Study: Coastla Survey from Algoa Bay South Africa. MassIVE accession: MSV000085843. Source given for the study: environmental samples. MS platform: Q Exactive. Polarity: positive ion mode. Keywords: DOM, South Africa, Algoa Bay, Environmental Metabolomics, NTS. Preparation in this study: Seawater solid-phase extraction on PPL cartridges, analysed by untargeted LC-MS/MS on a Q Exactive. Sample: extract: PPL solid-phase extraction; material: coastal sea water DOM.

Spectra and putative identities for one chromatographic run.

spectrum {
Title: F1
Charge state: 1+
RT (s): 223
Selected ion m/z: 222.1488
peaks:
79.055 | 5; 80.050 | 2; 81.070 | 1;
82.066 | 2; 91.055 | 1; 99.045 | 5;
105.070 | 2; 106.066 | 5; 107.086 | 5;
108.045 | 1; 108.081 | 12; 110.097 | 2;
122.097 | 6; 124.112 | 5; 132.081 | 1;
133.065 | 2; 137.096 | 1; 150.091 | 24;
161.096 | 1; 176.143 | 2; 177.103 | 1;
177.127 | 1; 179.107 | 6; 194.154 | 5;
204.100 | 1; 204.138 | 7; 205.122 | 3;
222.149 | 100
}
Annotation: The ion is C13H20NO2+. Confidence 1.00.
Peak assignments: 79.055: C6H7+ | 80.050: C5H6N+ | 81.070: C6H9+ | 82.066: C5H8N+ | 91.055: C7H7+ | 99.045: C5H7O2+ | 105.070: C8H9+ | 106.066: C7H8N+ | 107.086: C8H11+ | 108.045: C6H6NO+ | 108.081: C7H10N+ | 110.097: C7H12N+ | 122.097: C8H12N+ | 124.112: C8H14N+ (loss of C5H6O2) | 132.081: C9H10N+ (loss of C4H10O2) | 133.065: C9H9O+ (loss of C4H11NO) | 137.096: C9H13O+ (loss of C4H7NO) | 150.091: C9H12NO+ (loss of C4H8O) | 161.096: C11H13O+ (loss of C2H7NO) | 176.143: C12H18N+ (loss of CH2O2) | 179.107: C11H15O2+ (loss of C2H5N) | 194.154: C12H20NO+ (loss of CO) | 204.138: C13H18NO+ (loss of H2O) | 205.122: C13H17O2+ (loss of NH3) | 222.149: C13H20NO2+ (precursor)

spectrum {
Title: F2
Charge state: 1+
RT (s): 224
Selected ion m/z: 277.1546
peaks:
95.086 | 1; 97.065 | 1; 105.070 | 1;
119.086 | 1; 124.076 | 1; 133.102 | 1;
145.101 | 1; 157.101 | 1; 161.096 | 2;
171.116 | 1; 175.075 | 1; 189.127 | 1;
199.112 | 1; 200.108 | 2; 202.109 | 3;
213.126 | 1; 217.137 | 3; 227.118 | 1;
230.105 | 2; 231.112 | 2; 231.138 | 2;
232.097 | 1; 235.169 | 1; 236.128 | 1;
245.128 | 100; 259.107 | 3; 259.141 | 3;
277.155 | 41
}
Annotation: Ion formula probably C15H21N2O3+. Confidence 0.74.
Peak assignments: 245.128: C14H17N2O2+ (loss of CH4O) | 277.155: C15H21N2O3+ (precursor)
Possible structures for C15H20N2O3 [M+H]+ (probability): COC12ONC(c3ccccc3O)C1N1CCC2CC1, p=0.18 | none of these, p=0.82

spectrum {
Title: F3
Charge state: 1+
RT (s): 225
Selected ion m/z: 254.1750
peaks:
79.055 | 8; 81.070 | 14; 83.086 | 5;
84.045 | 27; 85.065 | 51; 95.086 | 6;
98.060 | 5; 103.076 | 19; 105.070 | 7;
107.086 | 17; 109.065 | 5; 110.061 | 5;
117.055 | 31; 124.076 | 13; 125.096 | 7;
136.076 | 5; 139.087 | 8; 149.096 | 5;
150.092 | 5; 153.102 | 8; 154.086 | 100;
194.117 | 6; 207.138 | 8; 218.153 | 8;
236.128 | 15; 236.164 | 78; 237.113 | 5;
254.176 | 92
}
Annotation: The ion is C14H24NO3+. Confidence 0.99.
Peak assignments: 79.055: C6H7+ | 81.070: C6H9+ | 83.086: C6H11+ | 84.045: C4H6NO+ | 85.065: C5H9O+ | 95.086: C7H11+ | 98.060: C5H8NO+ | 103.076: C5H11O2+ | 105.070: C8H9+ | 107.086: C8H11+ | 109.065: C7H9O+ | 110.061: C6H8NO+ | 117.055: C5H9O3+ | 124.076: C7H10NO+ | 125.096: C8H13O+ | 136.076: C8H10NO+ | 149.096: C10H13O+ | 150.092: C9H12NO+ | 154.086: C8H12NO2+ | 194.117: C11H16NO2+ (loss of C3H8O) | 207.138: C13H19O2+ (loss of CH5NO) | 236.164: C14H22NO2+ (loss of H2O) | 254.176: C14H24NO3+ (precursor)

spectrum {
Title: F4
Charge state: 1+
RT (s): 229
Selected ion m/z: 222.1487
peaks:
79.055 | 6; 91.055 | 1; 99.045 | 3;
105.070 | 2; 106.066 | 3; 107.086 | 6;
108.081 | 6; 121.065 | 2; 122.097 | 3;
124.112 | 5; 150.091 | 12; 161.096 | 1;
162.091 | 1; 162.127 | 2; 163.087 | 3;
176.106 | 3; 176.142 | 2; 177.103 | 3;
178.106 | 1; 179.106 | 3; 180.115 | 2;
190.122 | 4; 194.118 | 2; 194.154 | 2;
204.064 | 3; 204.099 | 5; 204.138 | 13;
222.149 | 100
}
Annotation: The ion is C13H20NO2+. Confidence 1.00.
Peak assignments: 79.055: C6H7+ | 91.055: C7H7+ | 99.045: C5H7O2+ | 105.070: C8H9+ | 106.066: C7H8N+ | 107.086: C8H11+ | 108.081: C7H10N+ | 121.065: C8H9O+ | 122.097: C8H12N+ | 124.112: C8H14N+ (loss of C5H6O2) | 150.091: C9H12NO+ (loss of C4H8O) | 161.096: C11H13O+ (loss of C2H7NO) | 162.091: C10H12NO+ (loss of C3H8O) | 162.127: C11H16N+ (loss of C2H4O2) | 179.106: C11H15O2+ (loss of C2H5N) | 180.115: C11H16O2+• | 190.122: C12H16NO+ (loss of CH4O) | 194.118: C11H16NO2+ (loss of C2H4) | 194.154: C12H20NO+ (loss of CO) | 204.138: C13H18NO+ (loss of H2O) | 222.149: C13H20NO2+ (precursor)

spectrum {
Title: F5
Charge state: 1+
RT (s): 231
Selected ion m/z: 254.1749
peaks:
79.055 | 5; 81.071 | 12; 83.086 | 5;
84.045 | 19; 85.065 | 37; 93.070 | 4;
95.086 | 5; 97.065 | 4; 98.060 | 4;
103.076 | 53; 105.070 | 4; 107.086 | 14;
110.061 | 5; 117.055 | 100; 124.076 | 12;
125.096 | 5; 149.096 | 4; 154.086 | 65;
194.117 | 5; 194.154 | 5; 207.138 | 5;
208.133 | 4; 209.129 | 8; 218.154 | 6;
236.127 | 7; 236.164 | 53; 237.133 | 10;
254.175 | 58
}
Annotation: The ion is C14H24NO3+. Confidence 0.95.
Peak assignments: 79.055: C6H7+ | 81.071: C6H9+ | 83.086: C6H11+ | 84.045: C4H6NO+ | 85.065: C5H9O+ | 93.070: C7H9+ | 95.086: C7H11+ | 97.065: C6H9O+ | 98.060: C5H8NO+ | 103.076: C5H11O2+ | 105.070: C8H9+ | 107.086: C8H11+ | 110.061: C6H8NO+ | 117.055: C5H9O3+ | 124.076: C7H10NO+ | 125.096: C8H13O+ | 149.096: C10H13O+ | 154.086: C8H12NO2+ | 194.154: C12H20NO+ (loss of C2H4O2) | 207.138: C13H19O2+ (loss of CH5NO) | 218.154: C14H20NO+ (loss of 2 H2O) | 236.164: C14H22NO2+ (loss of H2O) | 254.175: C14H24NO3+ (precursor)

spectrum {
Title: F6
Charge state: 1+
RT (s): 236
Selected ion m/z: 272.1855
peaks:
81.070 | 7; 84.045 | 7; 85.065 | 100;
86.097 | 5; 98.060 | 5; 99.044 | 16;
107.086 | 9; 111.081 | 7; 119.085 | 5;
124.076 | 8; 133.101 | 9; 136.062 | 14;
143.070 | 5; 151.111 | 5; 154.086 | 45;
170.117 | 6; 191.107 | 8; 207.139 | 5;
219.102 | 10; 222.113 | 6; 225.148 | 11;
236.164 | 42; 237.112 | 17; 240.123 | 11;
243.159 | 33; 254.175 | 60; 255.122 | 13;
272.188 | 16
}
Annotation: The ion is C14H26NO4+. Confidence 0.99.
Peak assignments: 81.070: C6H9+ | 84.045: C4H6NO+ | 85.065: C5H9O+ | 86.097: C5H12N+ | 98.060: C5H8NO+ | 99.044: C5H7O2+ | 107.086: C8H11+ | 111.081: C7H11O+ | 119.085: C9H11+ | 124.076: C7H10NO+ | 136.062: C4H10NO4+ | 143.070: C7H11O3+ | 151.111: C10H15O+ | 154.086: C8H12NO2+ | 170.117: C9H16NO2+ | 191.107: C12H15O2+ (loss of C2H11NO2) | 207.139: C13H19O2+ (loss of CH7NO2) | 225.148: C13H21O3+ (loss of CH5NO) | 236.164: C14H22NO2+ (loss of 2 H2O) | 243.159: C13H23O4+ (loss of CH3N) | 272.188: C14H26NO4+ (precursor)

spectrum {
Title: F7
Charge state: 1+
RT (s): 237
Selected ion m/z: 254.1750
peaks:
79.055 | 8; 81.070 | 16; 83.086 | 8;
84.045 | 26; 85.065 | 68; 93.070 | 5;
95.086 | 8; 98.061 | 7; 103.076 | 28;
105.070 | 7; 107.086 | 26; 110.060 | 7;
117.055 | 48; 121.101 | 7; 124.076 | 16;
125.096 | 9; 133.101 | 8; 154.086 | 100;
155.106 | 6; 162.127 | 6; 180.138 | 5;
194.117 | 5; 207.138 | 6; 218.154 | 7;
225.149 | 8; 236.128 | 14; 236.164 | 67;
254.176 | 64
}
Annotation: The ion is C14H24NO3+. Confidence 0.99.
Peak assignments: 79.055: C6H7+ | 81.070: C6H9+ | 83.086: C6H11+ | 84.045: C4H6NO+ | 85.065: C5H9O+ | 93.070: C7H9+ | 95.086: C7H11+ | 98.061: C5H8NO+ | 103.076: C5H11O2+ | 105.070: C8H9+ | 107.086: C8H11+ | 110.060: C6H8NO+ | 117.055: C5H9O3+ | 124.076: C7H10NO+ | 125.096: C8H13O+ | 154.086: C8H12NO2+ | 155.106: C9H15O2+ (loss of C5H9NO) | 162.127: C11H16N+ (loss of C3H8O3) | 207.138: C13H19O2+ (loss of CH5NO) | 218.154: C14H20NO+ (loss of 2 H2O) | 225.149: C13H21O3+ (loss of CH3N) | 236.164: C14H22NO2+ (loss of H2O) | 254.176: C14H24NO3+ (precursor)

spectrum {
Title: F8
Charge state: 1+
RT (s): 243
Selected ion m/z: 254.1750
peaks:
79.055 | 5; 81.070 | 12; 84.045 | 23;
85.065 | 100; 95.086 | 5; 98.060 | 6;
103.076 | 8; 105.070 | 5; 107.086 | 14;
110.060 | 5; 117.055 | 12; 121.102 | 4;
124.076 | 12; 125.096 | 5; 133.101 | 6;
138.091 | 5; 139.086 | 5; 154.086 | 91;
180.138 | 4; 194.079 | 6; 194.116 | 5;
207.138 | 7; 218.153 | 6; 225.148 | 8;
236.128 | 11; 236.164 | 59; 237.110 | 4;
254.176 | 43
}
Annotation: The ion is C14H24NO3+. Confidence 0.99.
Peak assignments: 79.055: C6H7+ | 81.070: C6H9+ | 84.045: C4H6NO+ | 85.065: C5H9O+ | 95.086: C7H11+ | 98.060: C5H8NO+ | 103.076: C5H11O2+ | 105.070: C8H9+ | 107.086: C8H11+ | 110.060: C6H8NO+ | 117.055: C5H9O3+ | 124.076: C7H10NO+ | 125.096: C8H13O+ | 138.091: C8H12NO+ | 154.086: C8H12NO2+ | 180.138: C11H18NO+ (loss of C3H6O2) | 207.138: C13H19O2+ (loss of CH5NO) | 225.148: C13H21O3+ (loss of CH3N) | 236.164: C14H22NO2+ (loss of H2O) | 254.176: C14H24NO3+ (precursor)

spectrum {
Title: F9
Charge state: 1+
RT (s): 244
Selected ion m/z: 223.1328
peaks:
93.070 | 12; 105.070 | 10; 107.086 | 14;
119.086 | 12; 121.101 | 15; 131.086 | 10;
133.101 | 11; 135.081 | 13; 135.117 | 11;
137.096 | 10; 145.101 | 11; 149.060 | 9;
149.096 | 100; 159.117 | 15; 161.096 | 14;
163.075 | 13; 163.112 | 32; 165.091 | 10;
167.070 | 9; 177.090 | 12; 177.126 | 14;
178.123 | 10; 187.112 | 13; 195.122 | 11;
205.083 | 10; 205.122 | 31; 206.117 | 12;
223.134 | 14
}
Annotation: The ion is C13H19O3+. Confidence 1.00.
Peak assignments: 93.070: C7H9+ | 105.070: C8H9+ | 107.086: C8H11+ | 119.086: C9H11+ | 131.086: C10H11+ (loss of C3H8O3) | 135.081: C9H11O+ (loss of C4H8O2) | 135.117: C10H15+ (loss of C3H4O3) | 137.096: C9H13O+ (loss of C4H6O2) | 149.060: C9H9O2+ (loss of C4H10O) | 149.096: C10H13O+ (loss of C3H6O2) | 159.117: C12H15+ (loss of CH2O2 + H2O) | 161.096: C11H13O+ (loss of C2H6O2) | 163.075: C10H11O2+ (loss of C3H8O) | 163.112: C11H15O+ (loss of C2H4O2) | 165.091: C10H13O2+ (loss of C3H6O) | 167.070: C9H11O3+ (loss of C4H8) | 177.090: C11H13O2+ (loss of C2H6O) | 187.112: C13H15O+ (loss of 2 H2O) | 223.134: C13H19O3+ (precursor)

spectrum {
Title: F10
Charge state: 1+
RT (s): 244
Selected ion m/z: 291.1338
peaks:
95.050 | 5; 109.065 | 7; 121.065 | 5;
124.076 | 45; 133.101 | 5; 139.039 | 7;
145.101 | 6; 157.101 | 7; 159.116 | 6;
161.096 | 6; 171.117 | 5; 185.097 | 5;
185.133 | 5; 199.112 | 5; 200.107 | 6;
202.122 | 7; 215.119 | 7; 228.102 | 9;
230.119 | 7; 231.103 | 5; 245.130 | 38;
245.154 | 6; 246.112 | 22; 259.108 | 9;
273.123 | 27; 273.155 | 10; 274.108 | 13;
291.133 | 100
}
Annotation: The ion is C15H19N2O4+. Confidence 1.00.
Peak assignments: 95.050: C6H7O+ | 109.065: C7H9O+ | 121.065: C8H9O+ | 124.076: C7H10NO+ | 139.039: C7H7O3+ | 157.101: C12H13+ | 159.116: C12H15+ | 161.096: C11H13O+ | 171.117: C13H15+ | 185.097: C13H13O+ | 185.133: C14H17+ | 199.112: C14H15O+ (loss of CH4N2O3) | 200.107: C13H14NO+ (loss of C2H5NO3) | 202.122: C13H16NO+ (loss of C2H3NO3) | 215.119: C13H15N2O+ (loss of C2H4O3) | 228.102: C14H14NO2+ (loss of CH5NO2) | 230.119: C14H16NO2+ (loss of CH3NO2) | 231.103: C14H15O3+ (loss of CH4N2O) | 246.112: C14H16NO3+ (loss of CH3NO) | 259.108: C14H15N2O3+ (loss of CH4O) | 274.108: C15H16NO4+ (loss of NH3) | 291.133: C15H19N2O4+ (precursor)

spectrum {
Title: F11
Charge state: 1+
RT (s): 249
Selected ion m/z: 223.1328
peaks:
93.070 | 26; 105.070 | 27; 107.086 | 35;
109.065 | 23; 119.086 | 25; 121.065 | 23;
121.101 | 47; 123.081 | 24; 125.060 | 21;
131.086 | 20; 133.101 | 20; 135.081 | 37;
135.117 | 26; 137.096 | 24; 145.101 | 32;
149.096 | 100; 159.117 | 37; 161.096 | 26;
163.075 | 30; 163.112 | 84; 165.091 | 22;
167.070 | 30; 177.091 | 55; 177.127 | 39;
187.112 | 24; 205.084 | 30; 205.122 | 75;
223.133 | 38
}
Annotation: The ion is C13H19O3+. Confidence 1.00.
Peak assignments: 93.070: C7H9+ | 105.070: C8H9+ | 107.086: C8H11+ | 109.065: C7H9O+ | 119.086: C9H11+ | 121.065: C8H9O+ | 123.081: C8H11O+ | 125.060: C7H9O2+ (loss of C6H10O) | 131.086: C10H11+ (loss of C3H8O3) | 135.081: C9H11O+ (loss of C4H8O2) | 135.117: C10H15+ (loss of C3H4O3) | 137.096: C9H13O+ (loss of C4H6O2) | 149.096: C10H13O+ (loss of C3H6O2) | 159.117: C12H15+ (loss of CH2O2 + H2O) | 161.096: C11H13O+ (loss of C2H6O2) | 163.075: C10H11O2+ (loss of C3H8O) | 163.112: C11H15O+ (loss of C2H4O2) | 165.091: C10H13O2+ (loss of C3H6O) | 167.070: C9H11O3+ (loss of C4H8) | 177.091: C11H13O2+ (loss of C2H6O) | 187.112: C13H15O+ (loss of 2 H2O) | 223.133: C13H19O3+ (precursor)

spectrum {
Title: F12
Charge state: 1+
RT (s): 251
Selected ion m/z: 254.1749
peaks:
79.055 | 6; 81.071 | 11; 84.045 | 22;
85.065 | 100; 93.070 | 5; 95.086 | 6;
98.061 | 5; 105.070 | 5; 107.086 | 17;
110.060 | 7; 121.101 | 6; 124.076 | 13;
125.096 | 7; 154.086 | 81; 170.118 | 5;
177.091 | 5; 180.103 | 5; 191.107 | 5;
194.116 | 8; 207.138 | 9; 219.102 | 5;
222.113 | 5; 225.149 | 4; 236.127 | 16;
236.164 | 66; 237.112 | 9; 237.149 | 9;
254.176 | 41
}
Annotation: The ion is C14H24NO3+. Confidence 0.99.
Peak assignments: 79.055: C6H7+ | 81.071: C6H9+ | 84.045: C4H6NO+ | 85.065: C5H9O+ | 93.070: C7H9+ | 95.086: C7H11+ | 98.061: C5H8NO+ | 105.070: C8H9+ | 107.086: C8H11+ | 110.060: C6H8NO+ | 124.076: C7H10NO+ | 125.096: C8H13O+ | 154.086: C8H12NO2+ | 170.118: C9H16NO2+ (loss of C5H8O) | 177.091: C11H13O2+ (loss of C3H11NO) | 180.103: C10H14NO2+ (loss of C4H10O) | 191.107: C12H15O2+ (loss of C2H9NO) | 207.138: C13H19O2+ (loss of CH5NO) | 225.149: C13H21O3+ (loss of CH3N) | 236.164: C14H22NO2+ (loss of H2O) | 237.149: C14H21O3+ (loss of NH3) | 254.176: C14H24NO3+ (precursor)

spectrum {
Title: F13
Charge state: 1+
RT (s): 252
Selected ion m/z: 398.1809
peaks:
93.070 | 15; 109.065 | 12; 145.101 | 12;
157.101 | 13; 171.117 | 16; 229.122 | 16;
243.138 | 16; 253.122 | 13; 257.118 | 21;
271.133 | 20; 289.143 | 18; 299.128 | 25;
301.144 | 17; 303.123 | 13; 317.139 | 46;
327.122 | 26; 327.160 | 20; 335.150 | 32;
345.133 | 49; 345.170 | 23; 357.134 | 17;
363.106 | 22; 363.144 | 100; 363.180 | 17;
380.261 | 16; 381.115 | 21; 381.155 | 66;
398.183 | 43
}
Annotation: Ion C19H28NO8+, likely [M+NH4]+ of C19H24O8; structure open. Confidence 0.95.
Peak assignments: 93.070: C7H9+ | 109.065: C7H9O+ | 157.101: C12H13+ | 171.117: C13H15+ | 229.122: C15H17O2+ | 243.138: C16H19O2+ | 253.122: C17H17O2+ | 257.118: C16H17O3+ | 271.133: C17H19O3+ | 289.143: C17H21O4+ | 299.128: C18H19O4+ (loss of CH9NO4) | 301.144: C18H21O4+ (loss of CH7NO4) | 303.123: C17H19O5+ (loss of C2H9NO3) | 317.139: C18H21O5+ (loss of CH7NO3) | 335.150: C18H23O6+ (loss of CH5NO2) | 345.133: C19H21O6+ (loss of 2 H2O + NH3) | 363.144: C19H23O7+ (loss of H2O + NH3) | 381.155: C19H25O8+ (loss of NH3) | 398.183: C19H28NO8+ (precursor)

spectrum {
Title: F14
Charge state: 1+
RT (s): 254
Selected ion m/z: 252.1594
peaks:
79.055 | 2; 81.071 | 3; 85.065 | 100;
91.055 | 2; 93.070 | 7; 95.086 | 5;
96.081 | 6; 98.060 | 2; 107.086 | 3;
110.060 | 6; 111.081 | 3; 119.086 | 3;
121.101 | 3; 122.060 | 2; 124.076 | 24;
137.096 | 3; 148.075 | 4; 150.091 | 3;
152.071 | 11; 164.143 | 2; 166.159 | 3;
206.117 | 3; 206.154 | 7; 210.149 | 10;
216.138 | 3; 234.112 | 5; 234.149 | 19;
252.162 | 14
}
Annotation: The ion is C14H22NO3+. Confidence 1.00.
Peak assignments: 85.065: C5H9O+ | 93.070: C7H9+ | 95.086: C7H11+ | 96.081: C6H10N+ | 110.060: C6H8NO+ | 124.076: C7H10NO+ | 152.071: C8H10NO2+ | 206.154: C13H20NO+ (loss of CH2O2) | 210.149: C12H20NO2+ (loss of C2H2O) | 234.149: C14H20NO2+ (loss of H2O) | 252.162: C14H22NO3+ (precursor)

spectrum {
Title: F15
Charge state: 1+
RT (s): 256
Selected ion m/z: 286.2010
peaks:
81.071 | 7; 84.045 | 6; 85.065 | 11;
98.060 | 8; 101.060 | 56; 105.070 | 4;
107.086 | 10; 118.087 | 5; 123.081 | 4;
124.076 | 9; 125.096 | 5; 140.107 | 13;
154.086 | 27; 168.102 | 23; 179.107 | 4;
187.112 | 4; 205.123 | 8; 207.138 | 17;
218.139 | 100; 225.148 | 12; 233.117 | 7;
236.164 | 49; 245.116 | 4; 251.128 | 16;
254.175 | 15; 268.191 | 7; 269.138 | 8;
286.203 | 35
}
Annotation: The ion is C15H28NO4+. Confidence 0.99.
Peak assignments: 81.071: C6H9+ | 84.045: C4H6NO+ | 85.065: C5H9O+ | 98.060: C5H8NO+ | 101.060: C5H9O2+ | 107.086: C8H11+ | 118.087: C5H12NO2+ | 123.081: C8H11O+ | 124.076: C7H10NO+ | 125.096: C8H13O+ | 140.107: C8H14NO+ | 154.086: C8H12NO2+ | 168.102: C9H14NO2+ | 205.123: C13H17O2+ (loss of C2H11NO2) | 207.138: C13H19O2+ (loss of C2H9NO2) | 218.139: C10H20NO4+ (loss of C5H8) | 225.148: C13H21O3+ (loss of C2H7NO) | 236.164: C14H22NO2+ (loss of CH6O2) | 254.175: C14H24NO3+ (loss of CH4O) | 268.191: C15H26NO3+ (loss of H2O) | 286.203: C15H28NO4+ (precursor)

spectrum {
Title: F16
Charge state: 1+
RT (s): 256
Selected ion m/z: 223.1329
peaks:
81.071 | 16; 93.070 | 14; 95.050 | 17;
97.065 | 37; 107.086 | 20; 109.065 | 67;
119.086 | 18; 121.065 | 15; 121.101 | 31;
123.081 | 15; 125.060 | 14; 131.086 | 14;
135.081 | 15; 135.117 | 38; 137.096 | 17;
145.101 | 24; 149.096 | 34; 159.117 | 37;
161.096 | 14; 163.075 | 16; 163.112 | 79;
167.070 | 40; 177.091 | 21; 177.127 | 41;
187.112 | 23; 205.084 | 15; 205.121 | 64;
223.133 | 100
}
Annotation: The ion is C13H19O3+. Confidence 1.00.
Peak assignments: 81.071: C6H9+ | 93.070: C7H9+ | 95.050: C6H7O+ | 97.065: C6H9O+ | 107.086: C8H11+ | 109.065: C7H9O+ | 119.086: C9H11+ | 121.065: C8H9O+ | 123.081: C8H11O+ | 125.060: C7H9O2+ (loss of C6H10O) | 131.086: C10H11+ (loss of C3H8O3) | 135.081: C9H11O+ (loss of C4H8O2) | 135.117: C10H15+ (loss of C3H4O3) | 137.096: C9H13O+ (loss of C4H6O2) | 149.096: C10H13O+ (loss of C3H6O2) | 159.117: C12H15+ (loss of CH2O2 + H2O) | 161.096: C11H13O+ (loss of C2H6O2) | 163.075: C10H11O2+ (loss of C3H8O) | 163.112: C11H15O+ (loss of C2H4O2) | 167.070: C9H11O3+ (loss of C4H8) | 177.091: C11H13O2+ (loss of C2H6O) | 177.127: C12H17O+ (loss of CH2O2) | 187.112: C13H15O+ (loss of 2 H2O) | 223.133: C13H19O3+ (precursor)

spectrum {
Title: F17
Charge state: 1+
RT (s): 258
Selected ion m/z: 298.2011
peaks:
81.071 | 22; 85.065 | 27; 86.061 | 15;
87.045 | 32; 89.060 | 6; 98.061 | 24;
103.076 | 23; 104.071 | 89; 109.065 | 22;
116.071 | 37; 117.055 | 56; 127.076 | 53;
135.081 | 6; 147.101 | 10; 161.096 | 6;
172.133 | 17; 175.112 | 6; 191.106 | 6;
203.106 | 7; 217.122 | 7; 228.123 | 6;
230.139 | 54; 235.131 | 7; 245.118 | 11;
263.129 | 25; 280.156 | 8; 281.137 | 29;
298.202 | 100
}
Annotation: The ion is C16H28NO4+. Confidence 0.99.
Peak assignments: 81.071: C6H9+ | 85.065: C5H9O+ | 86.061: C4H8NO+ | 87.045: C4H7O2+ | 98.061: C5H8NO+ | 103.076: C5H11O2+ | 104.071: C4H10NO2+ | 109.065: C7H9O+ | 116.071: C5H10NO2+ | 117.055: C5H9O3+ | 127.076: C7H11O2+ | 135.081: C9H11O+ | 147.101: C7H15O3+ | 161.096: C11H13O+ | 172.133: C9H18NO2+ | 203.106: C13H15O2+ (loss of C3H13NO2) | 217.122: C14H17O2+ (loss of C2H11NO2) | 228.123: C11H18NO4+ (loss of C5H10) | 230.139: C11H20NO4+ (loss of C5H8) | 298.202: C16H28NO4+ (precursor)

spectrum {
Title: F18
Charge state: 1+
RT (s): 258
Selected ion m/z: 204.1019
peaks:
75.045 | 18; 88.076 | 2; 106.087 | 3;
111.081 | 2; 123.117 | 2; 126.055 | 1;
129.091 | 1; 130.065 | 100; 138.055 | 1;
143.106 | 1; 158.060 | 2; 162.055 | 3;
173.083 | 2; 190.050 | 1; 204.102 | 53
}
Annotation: The ion is C12H14NO2+. Confidence 0.99.
Peak assignments: 75.045: C3H7O2+ | 130.065: C9H8N+ (loss of C3H6O2) | 204.102: C12H14NO2+ (precursor)

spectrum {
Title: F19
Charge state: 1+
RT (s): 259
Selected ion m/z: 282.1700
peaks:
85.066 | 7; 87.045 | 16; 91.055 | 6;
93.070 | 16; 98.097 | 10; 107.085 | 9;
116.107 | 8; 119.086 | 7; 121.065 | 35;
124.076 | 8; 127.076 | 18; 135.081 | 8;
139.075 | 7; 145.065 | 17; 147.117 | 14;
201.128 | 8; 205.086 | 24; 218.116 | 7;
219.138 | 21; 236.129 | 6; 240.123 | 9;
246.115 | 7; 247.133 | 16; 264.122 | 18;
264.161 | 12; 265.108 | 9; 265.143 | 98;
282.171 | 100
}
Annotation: The ion is C15H24NO4+. Confidence 1.00.
Peak assignments: 85.066: C5H9O+ | 87.045: C4H7O2+ | 91.055: C7H7+ | 93.070: C7H9+ | 107.085: C8H11+ | 119.086: C9H11+ | 121.065: C8H9O+ | 127.076: C7H11O2+ | 135.081: C9H11O+ | 139.075: C8H11O2+ | 145.065: C10H9O+ | 147.117: C11H15+ | 201.128: C14H17O+ (loss of CH7NO3) | 205.086: C12H13O3+ (loss of C3H11NO) | 219.138: C14H19O2+ (loss of CH5NO2) | 236.129: C13H18NO3+ (loss of C2H6O) | 240.123: C12H18NO4+ (loss of C3H6) | 247.133: C15H19O3+ (loss of H2O + NH3) | 264.161: C15H22NO3+ (loss of H2O) | 265.143: C15H21O4+ (loss of NH3) | 282.171: C15H24NO4+ (precursor)

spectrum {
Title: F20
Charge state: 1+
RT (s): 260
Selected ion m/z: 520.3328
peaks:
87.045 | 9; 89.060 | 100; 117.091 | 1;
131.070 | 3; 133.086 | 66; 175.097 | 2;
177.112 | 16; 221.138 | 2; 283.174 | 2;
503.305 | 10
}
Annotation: [M+NH4]+, C22H46O12, OCCOCCOCCOCCOCCOCCOCCOCCOCCOCCOCCO, undecaethylene glycol [level 2] No standard was run, so an isomer is possible.
Peak assignments: 87.045: C4H7O2+ | 89.060: C4H9O2+ from *CCOCCO | 131.070: C6H11O3+ | 175.097: C8H15O4+ | 177.112: C8H17O4+ from *CCOCCOCCOCCO | 221.138: C10H21O5+ from *CCOCCOCCOCCOCCO
